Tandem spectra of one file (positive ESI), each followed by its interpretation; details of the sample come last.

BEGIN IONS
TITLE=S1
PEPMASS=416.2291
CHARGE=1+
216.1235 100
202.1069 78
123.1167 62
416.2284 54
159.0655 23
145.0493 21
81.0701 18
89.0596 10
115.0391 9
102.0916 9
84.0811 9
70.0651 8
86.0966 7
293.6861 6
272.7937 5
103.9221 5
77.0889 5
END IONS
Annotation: Likely formula C20H33NO8 ([M+H]+, ion C20H34NO8+). Confidence 0.94. tR 2.6 min.
Peak assignments: m/z 70.0651 C4H8N+; m/z 81.0701 C6H9+; m/z 84.0811 C5H10N+; m/z 86.0966 C5H12N+; m/z 89.0596 C4H9O2+; m/z 102.0916 C5H12NO+; m/z 115.0391 C5H7O3+; m/z 123.1167 C9H15+; m/z 145.0493 C6H9O4+; m/z 159.0655 C7H11O4+; m/z 202.1069 C9H16NO4+; m/z 216.1235 C10H18NO4+; m/z 416.2284 C20H34NO8+ (precursor)

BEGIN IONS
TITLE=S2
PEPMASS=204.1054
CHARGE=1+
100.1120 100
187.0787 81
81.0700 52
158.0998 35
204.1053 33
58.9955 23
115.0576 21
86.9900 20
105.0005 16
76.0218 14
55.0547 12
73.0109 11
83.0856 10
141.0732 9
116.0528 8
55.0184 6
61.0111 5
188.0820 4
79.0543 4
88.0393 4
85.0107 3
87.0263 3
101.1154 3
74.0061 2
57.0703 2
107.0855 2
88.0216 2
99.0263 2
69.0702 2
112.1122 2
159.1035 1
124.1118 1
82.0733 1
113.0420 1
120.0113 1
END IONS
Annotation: Composition C9H18NO2S+; not identified further. Class: Carboxylic acids and derivatives. Confidence 1.00. tR 2.8 min.
Peak assignments: m/z 55.0184 C3H3O+ loss of C6H15NOS; m/z 55.0547 C4H7+ loss of C5H11NO2S; m/z 58.9955 C2H3S+ loss of C7H15NO2; m/z 61.0111 C2H5S+ loss of C7H13NO2; m/z 73.0109 C3H5S+ loss of C6H13NO2; m/z 76.0218 C2H6NS+ loss of C7H12O2; m/z 81.0700 C6H9+ loss of C3H9NO2S; m/z 83.0856 C6H11+ loss of C3H7NO2S; m/z 86.9900 C3H3OS+ loss of C6H15NO; m/z 100.1120 C6H14N+ loss of C3H4O2S; m/z 105.0005 C3H5O2S+ loss of C6H13N; m/z 115.0576 C6H11S+ loss of C3H7NO2; m/z 116.0528 C5H10NS+ loss of C4H8O2; m/z 141.0732 C8H13S+ loss of CH5NO2; m/z 158.0998 C8H16NS+ loss of CH2O2; m/z 187.0787 C9H15O2S+ loss of NH3; m/z 204.1053 C9H18NO2S+ (precursor)

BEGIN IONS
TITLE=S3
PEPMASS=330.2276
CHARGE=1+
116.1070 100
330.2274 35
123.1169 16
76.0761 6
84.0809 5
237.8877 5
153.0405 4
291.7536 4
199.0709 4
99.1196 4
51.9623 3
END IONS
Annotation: Likely formula C17H31NO5 ([M+H]+, ion C17H32NO5+). Confidence 0.94. tR 2.6 min.
Ranked candidates for C17H31NO5 [M+H]+: 0.09 COCCN1C(C)(C)CC(OC(=O)CCCC(=O)O)CC1(C)C (in silico); 0.06 COCCN1C(C)(C)CC(OC(=O)CCC(=O)OC)CC1(C)C (in silico); 0.85 other
Peak assignments: m/z 76.0761 C3H10NO+; m/z 84.0809 C5H10N+; m/z 116.1070 C6H14NO+; m/z 123.1169 C9H15+; m/z 330.2274 C17H32NO5+ (precursor)

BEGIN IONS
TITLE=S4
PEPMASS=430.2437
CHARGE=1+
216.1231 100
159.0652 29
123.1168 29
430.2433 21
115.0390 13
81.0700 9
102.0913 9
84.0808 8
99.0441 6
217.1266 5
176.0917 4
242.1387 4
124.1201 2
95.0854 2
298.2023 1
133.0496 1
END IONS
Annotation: Composition C21H36NO8+; not identified further. Class: Carboxylic acids and derivatives. Confidence 0.99. tR 3.1 min.
Peak assignments: m/z 81.0700 C6H9+; m/z 84.0808 C5H10N+; m/z 99.0441 C5H7O2+; m/z 102.0913 C5H12NO+; m/z 115.0390 C5H7O3+; m/z 123.1168 C9H15+; m/z 159.0652 C7H11O4+; m/z 176.0917 C7H14NO4+; m/z 216.1231 C10H18NO4+; m/z 430.2433 C21H36NO8+ (precursor)

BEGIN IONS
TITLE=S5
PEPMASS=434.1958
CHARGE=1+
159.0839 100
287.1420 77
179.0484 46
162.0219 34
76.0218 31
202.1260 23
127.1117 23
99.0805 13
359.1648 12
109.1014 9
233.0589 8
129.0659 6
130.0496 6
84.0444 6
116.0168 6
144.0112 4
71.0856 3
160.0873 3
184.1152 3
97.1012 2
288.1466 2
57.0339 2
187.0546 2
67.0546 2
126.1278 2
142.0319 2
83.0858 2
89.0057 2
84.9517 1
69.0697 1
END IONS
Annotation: Likely formula C18H31N3O7S ([M+H]+, ion C18H32N3O7S+). Confidence 0.99. tR 3.2 min.
Ranked candidates for C18H31N3O7S [M+H]+: 0.21 CCCCCC(=O)CCSCC(NC(=O)CCC(N)C(=O)O)C(=O)NCC(=O)O (in silico); 0.79 other
Peak assignments: m/z 76.0218 C2H6NS+; m/z 84.0444 C4H6NO+; m/z 99.0805 C6H11O+; m/z 109.1014 C8H13+; m/z 116.0168 C4H6NOS+; m/z 127.1117 C8H15O+; m/z 129.0659 C5H9N2O2+; m/z 130.0496 C5H8NO3+; m/z 159.0839 C8H15OS+; m/z 162.0219 C5H8NO3S+; m/z 202.1260 C10H20NOS+; m/z 287.1420 C13H23N2O3S+ loss of C5H9NO4; m/z 359.1648 C16H27N2O5S+ loss of C2H5NO2

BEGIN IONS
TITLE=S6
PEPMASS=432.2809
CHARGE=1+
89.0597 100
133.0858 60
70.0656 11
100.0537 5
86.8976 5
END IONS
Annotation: Composition C18H42NO10+; not identified further. Confidence 0.91. tR 2.6 min.
Peak assignments: m/z 70.0656 C4H8N+; m/z 89.0597 C4H9O2+; m/z 133.0858 C6H13O3+

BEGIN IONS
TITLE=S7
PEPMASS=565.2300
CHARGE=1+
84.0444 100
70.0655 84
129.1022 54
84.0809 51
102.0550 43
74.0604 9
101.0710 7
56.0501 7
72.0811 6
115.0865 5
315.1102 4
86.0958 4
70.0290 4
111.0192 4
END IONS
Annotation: Level 4: C32H31F3N2O4 | [M+H]+. tR 3.0 min.
Peak assignments: m/z 56.0501 C3H6N+; m/z 70.0655 C4H8N+; m/z 72.0811 C4H10N+; m/z 74.0604 C3H8NO+; m/z 84.0444 C4H6NO+; m/z 84.0809 C5H10N+; m/z 101.0710 C4H9N2O+; m/z 102.0550 C4H8NO2+; m/z 115.0865 C5H11N2O+; m/z 129.1022 C6H13N2O+; m/z 315.1102 C18H14F3N2+

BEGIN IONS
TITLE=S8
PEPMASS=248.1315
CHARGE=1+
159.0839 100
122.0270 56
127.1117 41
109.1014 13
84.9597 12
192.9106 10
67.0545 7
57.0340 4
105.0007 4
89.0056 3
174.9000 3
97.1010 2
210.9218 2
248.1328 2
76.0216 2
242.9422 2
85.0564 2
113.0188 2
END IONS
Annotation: Likely formula C11H21NO3S ([M+H]+, ion C11H22NO3S+). Confidence 0.99. tR 3.0 min.
Ranked candidates for C11H21NO3S [M+H]+: 0.10 CCCCCC(=O)CCSCC(N)C(=O)O (in silico); 0.90 other
Peak assignments: m/z 57.0340 C3H5O+ loss of C8H17NO2S; m/z 67.0545 C5H7+ loss of C6H15NO3S; m/z 105.0007 C3H5O2S+ loss of C8H17NO; m/z 109.1014 C8H13+ loss of C3H9NO3S; m/z 122.0270 C3H8NO2S+ loss of C8H14O; m/z 127.1117 C8H15O+ loss of C3H7NO2S; m/z 159.0839 C8H15OS+ loss of C3H7NO2; m/z 248.1328 C11H22NO3S+ (precursor)

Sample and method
Organism: Mus musculus
MS platform: Q Exactive
Preparation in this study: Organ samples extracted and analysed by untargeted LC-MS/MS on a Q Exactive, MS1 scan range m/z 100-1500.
Sample metadata: material: brain; sex: female
Title: ABX 3D Mouse Plates 22-28
MassIVE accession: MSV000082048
